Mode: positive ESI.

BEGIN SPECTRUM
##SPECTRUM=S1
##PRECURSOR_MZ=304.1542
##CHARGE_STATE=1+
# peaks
84.081, 10 C5H10N+ | 107.049, 19 C7H7O+ | 119.086, 9 C9H11+ | 121.101, 24 C9H13+ | 129.055, 14 C6H9O3+ | 131.086, 25 C10H11+ | 135.117, 13 C10H15+ | 145.101, 53 C11H13+ | 149.096, 20 C10H13O+ | 163.112, 46 C11H15O+
173.096, 27 C12H13O+ | 181.122, 14 C11H17O2+ | 191.107, 100 C12H15O2+ | 209.118, 76 C12H17O3+ (C5H5NO lost) | 227.128, 44 C12H19O4+ (C5H3N lost) | 257.128, 9 | 287.131, 41 | 304.158, 12 C17H22NO4+ precursor
END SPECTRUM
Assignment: Best ion formula, uncertain: C17H22NO4+. Another ion of the same compound would help confirm this. Estimated probability 0.52. RT 162 s.

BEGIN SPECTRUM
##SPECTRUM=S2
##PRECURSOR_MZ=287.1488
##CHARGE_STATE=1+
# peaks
79.054, 26 C6H7+ | 84.081, 28 | 107.049, 26 C7H7O+ | 107.086, 36 C8H11+ | 111.044, 67 C6H7O2+ | 129.055, 100 C6H9O3+ | 145.101, 47 C11H13+ | 163.112, 36 C11H15O+ | 173.096, 28 C12H13O+ | 187.112, 42 C13H15O+
191.107, 42 C12H15O2+ (C2H8O4 lost) | 205.123, 51 C13H17O2+ (CH6O4 lost) | 209.118, 51 C12H17O3+ (C2H6O3 lost) | 215.107, 33 C14H15O2+ (H8O4 lost) | 227.128, 27 C12H19O4+ (C2H4O2 lost) | 233.117, 80 C14H17O3+ (3 H2O lost) | 251.128, 46 C14H19O4+ (2 H2O lost) | 269.138, 39 C14H21O5+ (H2O lost)
END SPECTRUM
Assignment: C14H23O6+ fits the precursor and fragments; [M+H]+ of C14H22O6. Structure not assigned. RT 156 s.

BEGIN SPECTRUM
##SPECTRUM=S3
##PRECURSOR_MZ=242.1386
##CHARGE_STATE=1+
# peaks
69.070, 13 C5H9+ | 81.070, 19 C6H9+ | 93.070, 13 C7H9+ | 95.086, 11 C7H11+ | 97.065, 9 C6H9O+ | 97.101, 8 C7H13+ | 119.086, 10 C9H11+ | 121.101, 37 C9H13+ | 133.065, 8 C9H9O+ | 133.101, 11 C10H13+
134.097, 11 C9H12N+ | 139.112, 55 C9H15O+ | 147.081, 11 C10H11O+ (C2H9NO3 lost) | 185.118, 13 C10H17O3+ (C2H3NO lost) | 196.133, 78 C11H18NO2+ (CH2O2 lost) | 197.128, 14 | 203.128, 100 C10H19O4+ (C2HN lost) | 214.144, 12 C11H20NO3+ (CO lost)
END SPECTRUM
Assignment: Ion formula C12H20NO4+; adduct and structure open. Estimated probability 0.99. RT 159 s.
Possible structures for C12H21NO5 [M+H-H2O]+ (probability): 0.30 10-(carboxymethylamino)-10-oxodecanoic acid, O=C(O)CCCCCCCCC(=O)NCC(=O)O; 0.70 none of these

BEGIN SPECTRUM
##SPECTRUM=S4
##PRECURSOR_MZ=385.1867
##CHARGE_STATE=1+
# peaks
95.049, 3 C6H7O+ | 107.086, 11 C8H11+ | 109.101, 3 C8H13+ | 121.101, 6 C9H13+ | 133.101, 100 C10H13+ | 134.105, 4 | 135.081, 5 C9H11O+ | 137.096, 42 C9H13O+ | 149.133, 10 C11H17+ | 163.148, 3 C12H19+
164.107, 4 | 173.060, 3 | 173.133, 8 C13H17+ | 191.071, 3 | 191.143, 45 C13H19O+ | 209.082, 4 | 209.115, 5 | 263.128, 4
END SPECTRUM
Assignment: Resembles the [M+H-H2O]+ spectrum of a known compound (CC(=O)CCC1=C(C)C(OC2OC(CO)C(O)C(O)C2O)C(O)CC1(C)C, m/z 371.2064); the precursor differs by +O -H2. (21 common, 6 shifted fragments) Ion formula C19H29O8+. The scaffold is a hypothesis. RT 156 s.

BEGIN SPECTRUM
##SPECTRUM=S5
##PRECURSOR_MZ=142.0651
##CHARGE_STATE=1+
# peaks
55.055, 4 | 67.055, 2 | 69.070, 3 | 70.013, 2 | 71.050, 3 | 79.018, 15 | 81.070, 5 | 83.086, 5 | 88.023, 10 | 95.086, 10
97.065, 4 | 97.101, 4 | 100.112, 3 | 113.964, 2 | 115.054, 65 C9H7+ (HCN lost) | 116.058, 3 | 123.081, 2 | 142.065, 100 C10H8N+ precursor
END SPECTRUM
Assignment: Ion formula C10H8N+; adduct and structure open. May be an in-source fragment. Estimated probability 0.97. RT 161 s.

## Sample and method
Organism: Homo sapiens
Instrument: Q Exactive
Run details: material: urine; extract: methanol; method: C18 positive ESI, Q Exactive; clinical group: healthy
Title: Amerindians UrbanizationGradient
